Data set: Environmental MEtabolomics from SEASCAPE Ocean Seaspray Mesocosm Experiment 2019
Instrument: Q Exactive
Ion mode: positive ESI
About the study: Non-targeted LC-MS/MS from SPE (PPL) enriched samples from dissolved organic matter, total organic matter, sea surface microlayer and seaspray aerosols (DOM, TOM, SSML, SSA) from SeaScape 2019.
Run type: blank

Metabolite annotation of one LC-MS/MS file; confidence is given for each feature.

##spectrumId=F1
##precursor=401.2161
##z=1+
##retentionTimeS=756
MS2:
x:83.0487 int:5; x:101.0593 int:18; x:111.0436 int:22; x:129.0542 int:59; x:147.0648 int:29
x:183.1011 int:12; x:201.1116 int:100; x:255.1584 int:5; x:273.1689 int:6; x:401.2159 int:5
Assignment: Composition C20H33O8+; not identified further. (p = 1.00).
Peak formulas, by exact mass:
- m/z 83.0487 C5H7O+
- m/z 101.0593 C5H9O2+
- m/z 111.0436 C6H7O2+
- m/z 129.0542 C6H9O3+
- m/z 147.0648 C6H11O4+
- m/z 183.1011 C10H15O3+
- m/z 201.1116 C10H17O4+
- m/z 255.1584 C14H23O4+
- m/z 273.1689 C14H25O5+
- m/z 401.2159 precursor

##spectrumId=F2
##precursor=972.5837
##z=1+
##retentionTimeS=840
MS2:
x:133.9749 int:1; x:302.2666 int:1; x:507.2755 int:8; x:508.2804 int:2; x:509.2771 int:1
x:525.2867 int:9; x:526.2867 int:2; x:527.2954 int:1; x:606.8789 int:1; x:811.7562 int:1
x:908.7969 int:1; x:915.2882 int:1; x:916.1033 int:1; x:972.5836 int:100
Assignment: Unknown.

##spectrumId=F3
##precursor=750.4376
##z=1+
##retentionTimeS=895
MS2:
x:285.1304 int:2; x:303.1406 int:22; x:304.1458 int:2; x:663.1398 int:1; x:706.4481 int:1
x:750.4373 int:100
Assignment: Unassigned.
